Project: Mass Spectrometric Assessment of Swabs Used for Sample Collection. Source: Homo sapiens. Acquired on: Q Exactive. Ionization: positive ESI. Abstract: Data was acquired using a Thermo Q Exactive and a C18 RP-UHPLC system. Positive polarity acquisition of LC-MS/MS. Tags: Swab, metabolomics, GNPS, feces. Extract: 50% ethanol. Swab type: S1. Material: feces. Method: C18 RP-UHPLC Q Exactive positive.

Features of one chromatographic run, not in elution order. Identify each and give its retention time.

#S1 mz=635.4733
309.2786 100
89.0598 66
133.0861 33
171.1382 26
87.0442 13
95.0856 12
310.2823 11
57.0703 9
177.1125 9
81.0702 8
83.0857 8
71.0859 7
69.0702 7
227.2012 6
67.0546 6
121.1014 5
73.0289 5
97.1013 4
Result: Ion C34H67O10+, likely [M+H]+ of C34H66O10; structure open. Likely class: Fatty Acyls. Eluted at 8.3 min.
Ranked candidates for C34H66O10 [M+H]+: CCCCCCCCC=CCCCCCCCC(=O)OCCOCCOCCOCCOCCOCCOCCOCCO: 57%; other: 43%

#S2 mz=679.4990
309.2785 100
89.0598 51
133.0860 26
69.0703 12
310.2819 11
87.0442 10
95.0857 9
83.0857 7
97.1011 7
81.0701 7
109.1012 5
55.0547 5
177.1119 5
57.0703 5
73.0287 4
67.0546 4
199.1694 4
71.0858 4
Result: The ion is C36H71O11+. Likely class: Fatty Acyls. Eluted at 8.4 min.

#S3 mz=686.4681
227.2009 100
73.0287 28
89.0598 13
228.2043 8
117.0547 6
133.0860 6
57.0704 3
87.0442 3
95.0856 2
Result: Ion C33H68NO13+, likely [M+NH4]+ of C33H64O13; structure open. Likely class: Carboxylic acids and derivatives. Eluted at 7.2 min.
Ranked candidates for C33H64O13 [M+NH4]+: CCCCCCCCCCCC(=O)OCCOCCOCCOCCOCCOCCOCCOCCOCCOCC(=O)OC: 34%; CCCCCCCCCCCC(=O)OCCOCCOCCOCCOCCOCCOCCOCCOCCOCCC(=O)O: 26%; other: 40%

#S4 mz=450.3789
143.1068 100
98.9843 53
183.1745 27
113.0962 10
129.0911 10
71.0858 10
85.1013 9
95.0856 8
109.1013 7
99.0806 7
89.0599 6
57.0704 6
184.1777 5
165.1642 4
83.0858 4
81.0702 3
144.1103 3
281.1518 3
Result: Ion C24H52NO6+, likely [M+NH4]+ of C24H48O6; structure open. Eluted at 8.5 min.

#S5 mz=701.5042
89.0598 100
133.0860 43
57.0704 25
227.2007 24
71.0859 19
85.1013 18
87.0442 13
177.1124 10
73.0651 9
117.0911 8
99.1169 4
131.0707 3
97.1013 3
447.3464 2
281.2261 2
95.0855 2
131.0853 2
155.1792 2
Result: The ion is C35H73O13+. Likely class: Organooxygen compounds. Eluted at 6.6 min.

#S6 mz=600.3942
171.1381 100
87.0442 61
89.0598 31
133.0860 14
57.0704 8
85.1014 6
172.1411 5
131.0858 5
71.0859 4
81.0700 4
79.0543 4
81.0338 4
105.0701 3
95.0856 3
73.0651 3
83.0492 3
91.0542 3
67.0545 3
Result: Ion C28H58NO12+, likely [M+NH4]+ of C28H54O12; structure open. Likely class: Fatty Acyls. Eluted at 5.9 min.
Ranked candidates for C28H54O12 [M+NH4]+: CCCCCCCC(=O)OCCOCCOCCOCCOCCOCCOCCOCCOCCOC(C)=O: 10%; CCCCCCCC(=O)OCCOCCOCCOCCOCCOCCOCCOCCOCCC(=O)OC: 9%; CCCCC(CC)C(=O)OCCOCCOCCOCCOCCOCCOCCOCCOCCOC(C)=O: 5%; other: 76%

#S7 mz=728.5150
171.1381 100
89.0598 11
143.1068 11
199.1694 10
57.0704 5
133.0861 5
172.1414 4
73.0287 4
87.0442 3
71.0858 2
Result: Ion C36H74NO13+, likely [M+NH4]+ of C36H70O13; structure open. Eluted at 7.7 min.
Ranked candidates for C36H70O13 [M+NH4]+: CCCCCCCC(=O)OCCOCCOCCOCCOCCOCCOCCOCCOCCOCCOC(=O)CCCCCCC: 45%; CCCCCCCC(=O)OCCOCCOCCOCCOCCOCCOCCOCCOCCOCCOC(=O)C(CC)CCCC: 15%; CCCCC(CC)C(=O)OCCOCCOCCOCCOCCOCCOCCOCCOCCOCCOC(=O)C(CC)CCCC: 4%; other: 36%

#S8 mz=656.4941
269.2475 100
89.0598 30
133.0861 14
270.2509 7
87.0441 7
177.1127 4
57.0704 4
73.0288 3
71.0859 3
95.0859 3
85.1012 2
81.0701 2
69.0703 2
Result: Ion C33H70NO11+, likely [M+NH4]+ of C33H66O11; structure open. Likely class: Fatty Acyls. Eluted at 7.7 min.
Ranked candidates for C33H66O11 [M+NH4]+: CCCCCCCCCCCCCCC(=O)OCCOCCOCCOCCOCCOCCOCCOCCOCCO (in silico): 16%; CC(C)CCCCCCCCCCCC(=O)OCCOCCOCCOCCOCCOCCOCCOCCOCCO (in silico): 3%; other: 81%

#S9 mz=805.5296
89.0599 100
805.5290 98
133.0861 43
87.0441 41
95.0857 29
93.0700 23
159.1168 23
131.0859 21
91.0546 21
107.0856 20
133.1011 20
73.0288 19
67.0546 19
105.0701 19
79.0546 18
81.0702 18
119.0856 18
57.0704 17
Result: Ion C42H77O14+; neutral C42H76O14, RDBE 5; structure open. Eluted at 7.1 min.

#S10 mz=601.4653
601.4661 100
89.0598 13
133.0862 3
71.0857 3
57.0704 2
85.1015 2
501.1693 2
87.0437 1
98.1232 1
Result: Ion C32H66NaO8+, likely [M+Na]+ of C32H66O8; structure open. Likely class: Organooxygen compounds. Another ion of the same compound would help confirm this. Eluted at 9.2 min.

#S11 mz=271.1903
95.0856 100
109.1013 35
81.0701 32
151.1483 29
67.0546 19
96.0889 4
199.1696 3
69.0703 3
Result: Ion C15H27O4+, likely [M+H]+ of C15H26O4; structure open. Eluted at 6.2 min.

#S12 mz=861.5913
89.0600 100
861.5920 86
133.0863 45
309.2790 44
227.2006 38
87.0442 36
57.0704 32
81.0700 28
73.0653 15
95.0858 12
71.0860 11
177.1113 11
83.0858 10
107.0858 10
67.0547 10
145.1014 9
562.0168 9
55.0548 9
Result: Ion C44H86NaO14+, likely [M+Na]+ of C44H86O14; structure open. Another ion of the same compound would help confirm this. Eluted at 9.2 min.

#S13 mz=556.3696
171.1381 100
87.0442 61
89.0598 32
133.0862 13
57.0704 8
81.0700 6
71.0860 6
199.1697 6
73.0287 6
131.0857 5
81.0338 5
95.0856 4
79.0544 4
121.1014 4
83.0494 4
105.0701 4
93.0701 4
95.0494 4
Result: Ion C26H54NO11+, likely [M+NH4]+ of C26H50O11; structure open. Eluted at 5.9 min.
Ranked candidates for C26H50O11 [M+NH4]+: CCCCCCCC(=O)OCCOCCOCCOCCOCCOCCOCCOCCOC(C)=O: 10%; CCCCC(CC)C(=O)OCCOCCOCCOCCOCCOCCOCCOCCOC(C)=O: 9%; CCCCCCCC(=O)OCCOCCOCCOCCOCCOCCOCCOCCC(=O)OC: 4%; CCCCCCCCCC(=O)OCCOCCOCCOCCOCCOCCOCCOCC(=O)O: 3%; other: 74%

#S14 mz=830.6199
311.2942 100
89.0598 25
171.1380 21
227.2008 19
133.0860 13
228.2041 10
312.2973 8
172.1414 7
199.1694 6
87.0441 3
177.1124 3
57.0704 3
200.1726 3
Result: Ion C42H88NO14+, likely [M+NH4]+ of C42H84O14; structure open. Likely class: Fatty Acyls. Eluted at 8.7 min.
Ranked candidates for C42H84O14 [M+NH4]+: CCCCCCCCCCCCCCCCCC(=O)OCCOCCOCCOCCOCCOCCOCCOCCOCCOCCOCCOCCO: 49%; CC(CCC(C(=O)OCCOCCOCCOCCOCCOCCOCCOCCOCCOCCOCCOCCO)C(C)CC(C)(C)C)CC(C)(C)C: 3%; other: 48%

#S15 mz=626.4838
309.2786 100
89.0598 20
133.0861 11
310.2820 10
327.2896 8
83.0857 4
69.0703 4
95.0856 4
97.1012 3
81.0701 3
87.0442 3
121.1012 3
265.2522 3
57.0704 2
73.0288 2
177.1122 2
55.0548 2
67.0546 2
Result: Ion C32H68NO10+, likely [M+NH4]+ of C32H64O10; structure open. Likely class: Fatty Acyls. Eluted at 7.0 min.

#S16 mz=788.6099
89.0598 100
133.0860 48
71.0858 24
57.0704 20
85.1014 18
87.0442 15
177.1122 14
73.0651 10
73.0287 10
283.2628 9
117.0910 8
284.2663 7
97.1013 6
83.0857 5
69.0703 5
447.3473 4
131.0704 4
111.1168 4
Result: Ion C40H86NO13+, likely [M+NH4]+ of C40H82O13; structure open. Likely class: Organooxygen compounds. Eluted at 8.5 min.
Ranked candidates for C40H82O13 [M+NH4]+: CCCCCCCCCCCCCCCCOCCOCCOCCOCCOCCOCCOCCOCCOCCOCCOCCOCCO: 30%; other: 70%

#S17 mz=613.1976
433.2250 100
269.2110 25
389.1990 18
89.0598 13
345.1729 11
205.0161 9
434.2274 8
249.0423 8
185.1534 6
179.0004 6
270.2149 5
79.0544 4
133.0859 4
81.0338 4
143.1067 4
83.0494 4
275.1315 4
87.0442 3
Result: Ion C32H32F3N2O5S+; neutral C32H31F3N2O5S, RDBE 17; structure open. Eluted at 5.7 min.

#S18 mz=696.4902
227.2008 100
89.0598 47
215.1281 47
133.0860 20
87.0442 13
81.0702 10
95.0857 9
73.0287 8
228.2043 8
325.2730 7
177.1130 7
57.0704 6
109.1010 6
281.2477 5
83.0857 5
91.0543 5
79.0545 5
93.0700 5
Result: Ion C35H70NO12+, likely [M+NH4]+ of C35H66O12; structure open. Eluted at 7.6 min.
Ranked candidates for C35H66O12 [M+NH4]+: CCCCCCCCCCCC(=O)OCCOCCOCCOCCOCCOCCOCCOC(=O)CCCCCCCC(=O)O (in silico): 14%; C#CCOCCOCCOCCOCCOCCOCCOCCOCCOCCOCCOC(=O)CCCCCCCCCCC: 4%; other: 82%

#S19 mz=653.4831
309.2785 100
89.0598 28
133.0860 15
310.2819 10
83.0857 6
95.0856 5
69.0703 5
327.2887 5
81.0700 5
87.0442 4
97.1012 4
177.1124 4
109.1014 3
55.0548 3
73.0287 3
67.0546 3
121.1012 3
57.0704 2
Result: The ion is C34H69O11+. Another ion of the same compound would help confirm this. Eluted at 6.9 min.

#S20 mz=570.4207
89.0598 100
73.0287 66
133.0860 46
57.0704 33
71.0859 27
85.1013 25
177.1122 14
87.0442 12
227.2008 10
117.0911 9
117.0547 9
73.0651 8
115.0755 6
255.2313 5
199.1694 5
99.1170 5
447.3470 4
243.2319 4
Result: Ion C28H60NO10+, likely [M+NH4]+ of C28H56O10; structure open. Eluted at 7.3 min.
Ranked candidates for C28H56O10 [M+NH4]+: CCCCCCCCCCCC(=O)OCCOCCOCCOCCOCCOCCOCCOCCO: 25%; other: 75%

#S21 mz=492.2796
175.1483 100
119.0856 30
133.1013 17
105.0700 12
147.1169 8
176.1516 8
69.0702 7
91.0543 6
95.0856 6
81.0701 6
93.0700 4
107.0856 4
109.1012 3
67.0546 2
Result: Ion C23H42NO10+, likely [M+NH4]+ of C23H38O10; structure open. Likely class: Carboxylic acids and derivatives. Eluted at 5.8 min.

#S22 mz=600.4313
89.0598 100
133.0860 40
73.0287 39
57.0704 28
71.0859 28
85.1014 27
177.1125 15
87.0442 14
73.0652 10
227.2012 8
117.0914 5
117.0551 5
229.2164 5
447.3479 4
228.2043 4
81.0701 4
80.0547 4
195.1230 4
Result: Ion C29H62NO11+, likely [M+NH4]+ of C29H58O11; structure open. Eluted at 6.9 min.
Ranked candidates for C29H58O11 [M+NH4]+: CCCCCCCCCCOCCOCCOCCOCCOCCOCCOCCOCCOCCC(=O)O: 30%; CCCCCCCCCCOCCOCCOCCOCCOCCOCCOCCOCCOCC(=O)OC: 7%; other: 63%

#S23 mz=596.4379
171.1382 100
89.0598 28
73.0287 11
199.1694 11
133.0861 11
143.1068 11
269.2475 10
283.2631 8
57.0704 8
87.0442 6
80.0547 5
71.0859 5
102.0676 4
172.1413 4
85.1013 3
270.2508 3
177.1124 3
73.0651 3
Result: Ion C30H62NO10+, likely [M+NH4]+ of C30H58O10; structure open. Eluted at 7.8 min.
Ranked candidates for C30H58O10 [M+NH4]+: CCCCCCCCCC(=O)OCCOCCOCCOCCOCCOCCOCCOC(=O)CCCCC: 48%; CCCCCCCC(=O)OCCOCCOCCOCCOCCOCCOCCOC(=O)CCCCCCC: 15%; CCCCC(CC)C(=O)OCCOCCOCCOCCOCCOCCOCCOC(=O)C(CC)CCCC: 5%; CCCCCCCC(=O)OCCOCCOCCOCCOCCOCCOCCOC(=O)C(CC)CCCC: 5%; other: 27%

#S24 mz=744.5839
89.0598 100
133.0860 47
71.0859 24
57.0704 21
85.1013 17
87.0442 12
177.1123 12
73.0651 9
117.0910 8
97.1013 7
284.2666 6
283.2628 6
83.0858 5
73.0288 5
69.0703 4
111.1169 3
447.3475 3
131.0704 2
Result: Ion C38H82NO12+, likely [M+NH4]+ of C38H78O12; structure open. Likely class: Organooxygen compounds. Eluted at 8.5 min.
Ranked candidates for C38H78O12 [M+NH4]+: CCCCCCCCCCCCCCCCOCCOCCOCCOCCOCCOCCOCCOCCOCCOCCOCCO: 44%; other: 56%

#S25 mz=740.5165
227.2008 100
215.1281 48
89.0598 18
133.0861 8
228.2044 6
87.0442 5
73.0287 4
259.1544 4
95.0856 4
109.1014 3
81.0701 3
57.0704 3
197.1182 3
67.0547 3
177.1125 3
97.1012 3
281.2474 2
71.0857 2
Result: Ion C37H74NO13+, likely [M+NH4]+ of C37H70O13; structure open. Likely class: Fatty Acyls. Eluted at 7.6 min.
Ranked candidates for C37H70O13 [M+NH4]+: CCCCCCCCCCCC(=O)OCCOCCOCCOCCOCCOCCOCCOCCOC(=O)CCCCCCCC(=O)O (in silico): 15%; C#CCOCCOCCOCCOCCOCCOCCOCCOCCOCCOCCOCCOC(=O)CCCCCCCCCCC: 3%; other: 82%

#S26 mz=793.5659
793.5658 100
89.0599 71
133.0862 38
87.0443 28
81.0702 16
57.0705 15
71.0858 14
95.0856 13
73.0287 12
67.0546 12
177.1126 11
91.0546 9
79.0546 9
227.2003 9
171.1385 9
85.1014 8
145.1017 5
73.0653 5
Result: Ion C40H82NaO13+, likely [M+Na]+ of C40H82O13; structure open. Likely class: Organooxygen compounds. Another ion of the same compound would help confirm this. Eluted at 8.5 min.

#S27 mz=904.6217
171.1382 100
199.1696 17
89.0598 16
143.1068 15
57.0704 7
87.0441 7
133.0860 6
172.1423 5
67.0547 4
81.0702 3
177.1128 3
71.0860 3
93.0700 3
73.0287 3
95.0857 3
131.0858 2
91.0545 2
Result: Ion C44H90NO17+, likely [M+NH4]+ of C44H86O17; structure open. Eluted at 7.5 min.

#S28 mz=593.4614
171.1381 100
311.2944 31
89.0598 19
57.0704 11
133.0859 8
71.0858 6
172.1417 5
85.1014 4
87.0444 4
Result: The ion is C32H65O9+. Likely class: Fatty Acyls. Eluted at 8.8 min.
